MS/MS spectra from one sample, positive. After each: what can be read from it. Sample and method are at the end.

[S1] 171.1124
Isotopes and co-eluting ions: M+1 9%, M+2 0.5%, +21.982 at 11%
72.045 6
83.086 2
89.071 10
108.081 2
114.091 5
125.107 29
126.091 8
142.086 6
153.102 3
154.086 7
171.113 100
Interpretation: The ion is C8H15N2O2+. (p = 0.99). Retention 0.9 min. Collision energy 35.
Ranked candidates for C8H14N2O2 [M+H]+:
  1,5-diazecane-2,6-dione, O=C1CCCCNC(=O)CCN1 10%
  none of these 90%
Peaks:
  72.045 C3H6NO+ (C5H9NO lost)
  83.086 C6H11+ (C2H4N2O2 lost)
  89.071 C3H9N2O+ (C5H6O lost)
  108.081 C7H10N+ (CH5NO2 lost)
  114.091 C6H12NO+ (C2H3NO lost)
  125.107 C7H13N2+ (CH2O2 lost)
  126.091 C7H12NO+ (CH3NO lost)
  142.086 C7H12NO2+ (CH3N lost)
  153.102 C8H13N2O+ (H2O lost)
  154.086 C8H12NO2+ (NH3 lost)
  171.113 C8H15N2O2+ (precursor)

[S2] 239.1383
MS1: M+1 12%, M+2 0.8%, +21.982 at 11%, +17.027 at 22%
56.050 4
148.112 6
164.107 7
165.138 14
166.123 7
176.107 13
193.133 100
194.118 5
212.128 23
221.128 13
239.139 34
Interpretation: The ion is C12H19N2O3+. Likely class: Carboxylic acids and derivatives. (p = 0.98). Retention 0.9 min. Collision energy 35.
Ranked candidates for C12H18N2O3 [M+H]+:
  O=C(O)C1C2CNCC(C2)C2CCCC(=O)N21 4%
  2-amino-6-(2-formyl-5-methylpyrrol-1-yl)hexanoic acid, Cc1ccc(C=O)n1CCCCC(N)C(=O)O (in silico) 4%
  O=C(O)C1CC2(CN1)CC1(CCCC1)NC2=O 3%
  none of these 89%
Peaks:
  56.050 C3H6N+ (C9H13NO3 lost)
  148.112 C10H14N+ (C2H5NO3 lost)
  164.107 C10H14NO+ (C2H5NO2 lost)
  165.138 C10H17N2+ (C2H2O3 lost)
  166.123 C10H16NO+ (C2H3NO2 lost)
  176.107 C11H14NO+ (CH5NO2 lost)
  193.133 C11H17N2O+ (CH2O2 lost)
  194.118 C11H16NO2+ (CH3NO lost)
  212.128 C11H18NO3+ (HCN lost)
  221.128 C12H17N2O2+ (H2O lost)
  239.139 C12H19N2O3+ (precursor)

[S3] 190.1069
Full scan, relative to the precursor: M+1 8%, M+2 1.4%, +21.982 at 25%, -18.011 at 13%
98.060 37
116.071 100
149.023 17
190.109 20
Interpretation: The ion is C8H16NO4+. Likely class: Carboxylic acids and derivatives. (p = 1.00). Retention 1.0 min. Collision energy 35.
Peaks:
  98.060 C5H8NO+ (C3H8O3 lost)
  116.071 C5H10NO2+ (C3H6O2 lost)
  190.109 C8H16NO4+ (precursor)

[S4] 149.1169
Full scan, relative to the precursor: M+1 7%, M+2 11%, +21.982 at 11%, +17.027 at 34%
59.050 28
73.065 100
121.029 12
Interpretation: Likely formula C7H16O3 ([M+H]+, ion C7H17O3+). Likely class: Organooxygen compounds. (p = 0.98). Retention 1.2 min. Collision energy 35.
Ranked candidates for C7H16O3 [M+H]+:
  1-(1-methoxypropan-2-yloxy)propan-2-ol, COCC(C)OCC(C)O 21%
  2-(2-methoxypropoxy)propan-1-ol, COC(C)COC(C)CO 3%
  none of these 76%
Peaks:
  59.050 C3H7O+ (C4H10O2 lost)
  73.065 C4H9O+ (C3H8O2 lost)

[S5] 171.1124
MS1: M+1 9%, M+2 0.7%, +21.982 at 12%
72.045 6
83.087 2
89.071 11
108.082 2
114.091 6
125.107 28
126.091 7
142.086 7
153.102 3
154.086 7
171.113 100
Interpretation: The ion is C8H15N2O2+. (p = 0.99). Retention 1.3 min. Collision energy 35.
Ranked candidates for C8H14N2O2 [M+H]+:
  1,5-diazecane-2,6-dione, O=C1CCCCNC(=O)CCN1 10%
  none of these 90%
Peaks:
  72.045 C3H6NO+ (C5H9NO lost)
  83.087 C6H11+ (C2H4N2O2 lost)
  89.071 C3H9N2O+ (C5H6O lost)
  108.082 C7H10N+ (CH5NO2 lost)
  114.091 C6H12NO+ (C2H3NO lost)
  125.107 C7H13N2+ (CH2O2 lost)
  126.091 C7H12NO+ (CH3NO lost)
  142.086 C7H12NO2+ (CH3N lost)
  153.102 C8H13N2O+ (H2O lost)
  154.086 C8H12NO2+ (NH3 lost)
  171.113 C8H15N2O2+ (precursor)

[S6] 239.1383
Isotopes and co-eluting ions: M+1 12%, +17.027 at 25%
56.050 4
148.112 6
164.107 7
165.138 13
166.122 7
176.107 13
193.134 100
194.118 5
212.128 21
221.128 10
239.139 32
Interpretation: The ion is C12H19N2O3+. Likely class: Carboxylic acids and derivatives. (p = 0.98). Retention 1.3 min. Collision energy 35.
Ranked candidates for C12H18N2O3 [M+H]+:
  O=C(O)C1C2CNCC(C2)C2CCCC(=O)N21 4%
  2-amino-6-(2-formyl-5-methylpyrrol-1-yl)hexanoic acid, Cc1ccc(C=O)n1CCCCC(N)C(=O)O (in silico) 4%
  O=C(O)C1CC2(CN1)CC1(CCCC1)NC2=O 3%
  none of these 89%
Peaks:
  148.112 C10H14N+ (C2H5NO3 lost)
  164.107 C10H14NO+ (C2H5NO2 lost)
  165.138 C10H17N2+ (C2H2O3 lost)
  166.122 C10H16NO+ (C2H3NO2 lost)
  176.107 C11H14NO+ (CH5NO2 lost)
  193.134 C11H17N2O+ (CH2O2 lost)
  194.118 C11H16NO2+ (CH3NO lost)
  212.128 C11H18NO3+ (HCN lost)
  221.128 C12H17N2O2+ (H2O lost)
  239.139 C12H19N2O3+ (precursor)

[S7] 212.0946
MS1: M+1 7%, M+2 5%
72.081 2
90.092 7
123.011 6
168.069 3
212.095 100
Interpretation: The ion is C7H18NO4S+. Likely class: Organic sulfonic acids and derivatives. (p = 1.00). Retention 1.4 min. Collision energy 35.
Ranked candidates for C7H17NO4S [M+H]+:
  C[N+](C)(CCO)CCCS(=O)(=O)[O-] 30%
  none of these 70%
Peaks:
  72.081 C4H10N+ (C3H8O4S lost)
  90.092 C4H12NO+ (C3H6O3S lost)
  123.011 C3H7O3S+ (C4H11NO lost)
  168.069 C5H14NO3S+ (C2H4O lost)
  212.095 C7H18NO4S+ (precursor)

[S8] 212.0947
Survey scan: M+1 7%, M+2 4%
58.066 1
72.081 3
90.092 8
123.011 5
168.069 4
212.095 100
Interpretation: The ion is C7H18NO4S+. Likely class: Organic sulfonic acids and derivatives. (p = 1.00). Retention 2.1 min. Collision energy 35.
Peaks:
  58.066 C3H8N+ (C4H10O4S lost)
  72.081 C4H10N+ (C3H8O4S lost)
  90.092 C4H12NO+ (C3H6O3S lost)
  123.011 C3H7O3S+ (C4H11NO lost)
  168.069 C5H14NO3S+ (C2H4O lost)
  212.095 C7H18NO4S+ (precursor)

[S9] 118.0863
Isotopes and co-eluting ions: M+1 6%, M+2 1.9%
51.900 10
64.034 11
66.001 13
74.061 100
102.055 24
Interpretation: The ion is C5H12NO2+. (p = 0.99). Retention 2.1 min. Collision energy 35.
Peaks:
  74.061 C3H8NO+ (C2H4O lost)
  102.055 C4H8NO2+ (CH4 lost)

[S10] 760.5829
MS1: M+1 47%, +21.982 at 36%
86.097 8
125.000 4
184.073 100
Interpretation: Lipid: PC 34:1 (C42H82NO8P, [M+H]+). Retention 2.3 min. Collision energy 35.
Peaks:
  86.097 C5H12N+
  125.000 C2H6O4P+
  184.073 C5H15NO4P+

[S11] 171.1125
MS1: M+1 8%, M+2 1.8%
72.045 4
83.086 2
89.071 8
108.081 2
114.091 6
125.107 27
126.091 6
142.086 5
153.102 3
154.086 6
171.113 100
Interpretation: The ion is C8H15N2O2+. (p = 0.99). Retention 2.3 min. Collision energy 35.
Ranked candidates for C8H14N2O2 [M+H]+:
  1,5-diazecane-2,6-dione, O=C1CCCCNC(=O)CCN1 10%
  none of these 90%
Peaks:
  72.045 C3H6NO+ (C5H9NO lost)
  83.086 C6H11+ (C2H4N2O2 lost)
  89.071 C3H9N2O+ (C5H6O lost)
  108.081 C7H10N+ (CH5NO2 lost)
  114.091 C6H12NO+ (C2H3NO lost)
  125.107 C7H13N2+ (CH2O2 lost)
  126.091 C7H12NO+ (CH3NO lost)
  142.086 C7H12NO2+ (CH3N lost)
  153.102 C8H13N2O+ (H2O lost)
  154.086 C8H12NO2+ (NH3 lost)
  171.113 C8H15N2O2+ (precursor)

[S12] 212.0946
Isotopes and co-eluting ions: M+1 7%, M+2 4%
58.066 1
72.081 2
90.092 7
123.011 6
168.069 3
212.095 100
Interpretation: The ion is C7H18NO4S+. Likely class: Organic sulfonic acids and derivatives. (p = 1.00). Retention 2.4 min. Collision energy 35.
Peaks:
  58.066 C3H8N+ (C4H10O4S lost)
  72.081 C4H10N+ (C3H8O4S lost)
  90.092 C4H12NO+ (C3H6O3S lost)
  123.011 C3H7O3S+ (C4H11NO lost)
  168.069 C5H14NO3S+ (C2H4O lost)
  212.095 C7H18NO4S+ (precursor)

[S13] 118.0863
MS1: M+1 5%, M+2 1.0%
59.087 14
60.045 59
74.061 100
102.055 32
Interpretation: The ion is C5H12NO2+. (p = 0.98). Retention 2.5 min. Collision energy 35.
Peaks:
  60.045 C2H6NO+ (C3H6O lost)
  74.061 C3H8NO+ (C2H4O lost)
  102.055 C4H8NO2+ (CH4 lost)

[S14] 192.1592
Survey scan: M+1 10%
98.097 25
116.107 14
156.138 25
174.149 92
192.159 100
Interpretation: C9H21NO3, seen as [M+H]+. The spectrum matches Triisopropanolamine, CC(O)CN(CC(C)O)CC(C)O (MSI level 2). Isomers are not excluded. Retention 2.7 min. Collision energy 35.
Peaks:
  98.097 C6H12N+ (C3H10O3 lost)
  116.107 C6H14NO+ (C3H8O2 lost)
  156.138 C9H18NO+ (2 H2O lost)
  174.149 C9H20NO2+ (H2O lost)
  192.159 C9H22NO3+ (precursor)

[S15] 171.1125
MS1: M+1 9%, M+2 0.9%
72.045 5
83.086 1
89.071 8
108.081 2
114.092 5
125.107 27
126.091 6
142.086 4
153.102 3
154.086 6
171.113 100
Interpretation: The ion is C8H15N2O2+. (p = 0.99). Retention 2.7 min. Collision energy 35.
Ranked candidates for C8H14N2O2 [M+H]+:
  1,5-diazecane-2,6-dione, O=C1CCCCNC(=O)CCN1 10%
  none of these 90%
Peaks:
  72.045 C3H6NO+ (C5H9NO lost)
  83.086 C6H11+ (C2H4N2O2 lost)
  89.071 C3H9N2O+ (C5H6O lost)
  108.081 C7H10N+ (CH5NO2 lost)
  114.092 C6H12NO+ (C2H3NO lost)
  125.107 C7H13N2+ (CH2O2 lost)
  126.091 C7H12NO+ (CH3NO lost)
  142.086 C7H12NO2+ (CH3N lost)
  153.102 C8H13N2O+ (H2O lost)
  154.086 C8H12NO2+ (NH3 lost)
  171.113 C8H15N2O2+ (precursor)

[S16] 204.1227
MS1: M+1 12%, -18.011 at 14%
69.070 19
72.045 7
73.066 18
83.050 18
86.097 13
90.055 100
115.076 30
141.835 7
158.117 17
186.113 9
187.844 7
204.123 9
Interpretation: The ion is C9H18NO4+. Likely class: Carboxylic acids and derivatives. (p = 0.99). Retention 2.8 min. Collision energy 35.
Peaks:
  69.070 C5H9+ (C4H9NO4 lost)
  73.066 C4H9O+ (C5H9NO3 lost)
  83.050 C5H7O+ (C4H11NO3 lost)
  86.097 C5H12N+ (C4H6O4 lost)
  90.055 C3H8NO2+ (C6H10O2 lost)
  115.076 C6H11O2+ (C3H7NO2 lost)
  158.117 C8H16NO2+ (CH2O2 lost)
  186.113 C9H16NO3+ (H2O lost)
  204.123 C9H18NO4+ (precursor)

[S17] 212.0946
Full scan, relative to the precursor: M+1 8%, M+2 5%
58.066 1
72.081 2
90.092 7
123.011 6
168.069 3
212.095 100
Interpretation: The ion is C7H18NO4S+. Likely class: Organic sulfonic acids and derivatives. (p = 1.00). Retention 2.8 min. Collision energy 35.
Peaks:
  58.066 C3H8N+ (C4H10O4S lost)
  72.081 C4H10N+ (C3H8O4S lost)
  90.092 C4H12NO+ (C3H6O3S lost)
  123.011 C3H7O3S+ (C4H11NO lost)
  168.069 C5H14NO3S+ (C2H4O lost)
  212.095 C7H18NO4S+ (precursor)

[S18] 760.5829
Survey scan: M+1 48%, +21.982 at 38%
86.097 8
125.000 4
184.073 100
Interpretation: PC 34:1, C42H82NO8P, [M+H]+; phosphatidylcholine by its class-specific fragments. Retention 3.0 min. Collision energy 35.
Peaks:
  86.097 C5H12N+
  125.000 C2H6O4P+
  184.073 C5H15NO4P+

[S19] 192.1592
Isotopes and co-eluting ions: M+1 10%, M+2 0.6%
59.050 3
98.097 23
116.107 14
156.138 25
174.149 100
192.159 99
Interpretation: Neutral formula C9H21NO3 ([M+H]+); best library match Triisopropanolamine, SMILES CC(O)CN(CC(C)O)CC(C)O. Retention 3.1 min. Collision energy 35.
Peaks:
  59.050 C3H7O+ (C6H15NO2 lost)
  98.097 C6H12N+ (C3H10O3 lost)
  116.107 C6H14NO+ (C3H8O2 lost)
  156.138 C9H18NO+ (2 H2O lost)
  174.149 C9H20NO2+ (H2O lost)
  192.159 C9H22NO3+ (precursor)

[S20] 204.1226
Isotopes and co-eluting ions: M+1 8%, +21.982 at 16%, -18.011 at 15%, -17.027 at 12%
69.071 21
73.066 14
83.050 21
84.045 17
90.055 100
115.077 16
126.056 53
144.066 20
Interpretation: The ion is C9H18NO4+. Likely class: Carboxylic acids and derivatives. (p = 1.00). Retention 3.1 min. Collision energy 35.
Peaks:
  69.071 C5H9+ (C4H9NO4 lost)
  83.050 C5H7O+ (C4H11NO3 lost)
  84.045 C4H6NO+ (C5H12O3 lost)
  90.055 C3H8NO2+ (C6H10O2 lost)
  126.056 C6H8NO2+ (C3H10O2 lost)
  144.066 C6H10NO3+ (C3H8O lost)

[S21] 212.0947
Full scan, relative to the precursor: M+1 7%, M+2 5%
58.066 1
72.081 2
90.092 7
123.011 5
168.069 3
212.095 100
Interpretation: The ion is C7H18NO4S+. Likely class: Organic sulfonic acids and derivatives. (p = 1.00). Retention 3.2 min. Collision energy 35.
Peaks:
  58.066 C3H8N+ (C4H10O4S lost)
  72.081 C4H10N+ (C3H8O4S lost)
  90.092 C4H12NO+ (C3H6O3S lost)
  123.011 C3H7O3S+ (C4H11NO lost)
  168.069 C5H14NO3S+ (C2H4O lost)
  212.095 C7H18NO4S+ (precursor)

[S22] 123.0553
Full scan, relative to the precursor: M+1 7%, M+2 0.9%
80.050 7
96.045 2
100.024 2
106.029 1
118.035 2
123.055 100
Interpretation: [M+H]+ of C6H6N2O: Nicotinamide, NC(=O)c1cccnc1. (p = 0.90). Retention 3.2 min. Collision energy 35.
Ranked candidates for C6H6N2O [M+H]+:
  Nicotinamide, NC(=O)c1cccnc1 90%
  Isonicotinamide, NC(=O)c1ccncc1 4%
  none of these 6%
Peaks:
  80.050 C5H6N+ (HNCO lost)
  96.045 C5H6NO+ (HCN lost)
  106.029 C6H4NO+ (NH3 lost)
  123.055 C6H7N2O+ (precursor)

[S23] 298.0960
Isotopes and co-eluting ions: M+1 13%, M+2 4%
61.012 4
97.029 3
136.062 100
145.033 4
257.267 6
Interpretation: [M+H]+, C11H15N5O3S, CSCC1OC(n2cnc3c(N)ncnc32)C(O)C1O, 5'-methylthioadenosine [level 2]. Class: 5-deoxyribonucleosides. Retention 3.2 min. Collision energy 35.
Peaks:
  136.062 C5H6N5+ protonated adenine
  145.033 C6H9O2S+ (C5H7N5O lost)

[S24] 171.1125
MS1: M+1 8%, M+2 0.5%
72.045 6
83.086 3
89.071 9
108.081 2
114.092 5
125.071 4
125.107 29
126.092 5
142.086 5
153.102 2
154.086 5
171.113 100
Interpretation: The ion is C8H15N2O2+. (p = 0.99). Retention 3.4 min. Collision energy 35.
Ranked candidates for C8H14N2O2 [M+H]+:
  1,5-diazecane-2,6-dione, O=C1CCCCNC(=O)CCN1 10%
  none of these 90%
Peaks:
  72.045 C3H6NO+ (C5H9NO lost)
  83.086 C6H11+ (C2H4N2O2 lost)
  89.071 C3H9N2O+ (C5H6O lost)
  108.081 C7H10N+ (CH5NO2 lost)
  114.092 C6H12NO+ (C2H3NO lost)
  125.071 C6H9N2O+ (C2H6O lost)
  125.107 C7H13N2+ (CH2O2 lost)
  126.092 C7H12NO+ (CH3NO lost)
  142.086 C7H12NO2+ (CH3N lost)
  153.102 C8H13N2O+ (H2O lost)
  154.086 C8H12NO2+ (NH3 lost)
  171.113 C8H15N2O2+ (precursor)

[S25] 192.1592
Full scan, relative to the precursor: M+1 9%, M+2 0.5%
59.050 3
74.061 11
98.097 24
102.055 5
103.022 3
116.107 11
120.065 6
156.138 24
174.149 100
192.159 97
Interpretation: Triisopropanolamine, C9H21NO3, [M+H]+, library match (level 2). SMILES CC(O)CN(CC(C)O)CC(C)O. Retention 3.5 min. Collision energy 35.
Peaks:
  59.050 C3H7O+ (C6H15NO2 lost)
  98.097 C6H12N+ (C3H10O3 lost)
  116.107 C6H14NO+ (C3H8O2 lost)
  156.138 C9H18NO+ (2 H2O lost)
  174.149 C9H20NO2+ (H2O lost)
  192.159 C9H22NO3+ (precursor)

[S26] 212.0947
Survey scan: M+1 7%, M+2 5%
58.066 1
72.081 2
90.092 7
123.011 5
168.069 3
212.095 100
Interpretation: The ion is C7H18NO4S+. (p = 1.00). Retention 3.6 min. Collision energy 35.
Peaks:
  58.066 C3H8N+ (C4H10O4S lost)
  72.081 C4H10N+ (C3H8O4S lost)
  90.092 C4H12NO+ (C3H6O3S lost)
  123.011 C3H7O3S+ (C4H11NO lost)
  168.069 C5H14NO3S+ (C2H4O lost)
  212.095 C7H18NO4S+ (precursor)

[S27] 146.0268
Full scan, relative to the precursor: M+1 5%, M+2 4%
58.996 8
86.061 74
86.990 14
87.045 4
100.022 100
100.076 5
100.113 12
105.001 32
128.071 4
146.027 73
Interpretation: The ion is C5H8NO2S+. Likely class: Carboxylic acids and derivatives. (p = 1.00). Retention 3.6 min. Collision energy 35.
Peaks:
  58.996 C2H3S+ (C3H5NO2 lost)
  86.061 C4H8NO+ (COS lost)
  86.990 C3H3OS+ (C2H5NO lost)
  100.022 C4H6NS+ (CH2O2 lost)
  105.001 C3H5O2S+ (C2H3N lost)
  146.027 C5H8NO2S+ (precursor)

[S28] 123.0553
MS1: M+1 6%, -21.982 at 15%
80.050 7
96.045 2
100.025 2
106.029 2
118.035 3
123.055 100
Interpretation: [M+H]+ of C6H6N2O: Nicotinamide, NC(=O)c1cccnc1. Likely class: Pyridines and derivatives. (p = 0.90). Retention 3.6 min. Collision energy 35.
Ranked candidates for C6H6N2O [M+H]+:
  Nicotinamide, NC(=O)c1cccnc1 90%
  Isonicotinamide, NC(=O)c1ccncc1 4%
  none of these 6%
Peaks:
  80.050 C5H6N+ (HNCO lost)
  96.045 C5H6NO+ (HCN lost)
  106.029 C6H4NO+ (NH3 lost)
  123.055 C6H7N2O+ (precursor)

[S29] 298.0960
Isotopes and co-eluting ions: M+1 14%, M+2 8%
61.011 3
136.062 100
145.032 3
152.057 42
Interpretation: [M+H]+ of C11H15N5O3S: 5'-methylthioadenosine, CSCC1OC(n2cnc3c(N)ncnc32)C(O)C1O. Likely class: 5'-deoxyribonucleosides. (p = 0.92). Retention 3.6 min. Collision energy 35.
Ranked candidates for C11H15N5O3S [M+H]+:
  5'-methylthioadenosine, CSCC1OC(n2cnc3c(N)ncnc32)C(O)C1O 92%
  none of these 8%
Peaks:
  136.062 C5H6N5+ protonated adenine
  152.057 C5H6N5O+ (C6H10O2S lost)

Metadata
Source: Mus musculus
MS platform: Thermo Q Exactive Orbitrap
Study design: Atlas of mouse fetal tissue metabolism from mid to late gestation in normal and diabetic (Akita) pregnancy, using 13C-glucose infusion of dams. Fetal brain and heart and maternal serum were compared across embryonic days and maternal genotype.
Genotype: wild type dam
Health: normal pregnancy (euglycemic)
Material: fetal brain
Treatment: 13C-glucose infusion of dam for 3 hours
Time: embryonic day 15
Dataset: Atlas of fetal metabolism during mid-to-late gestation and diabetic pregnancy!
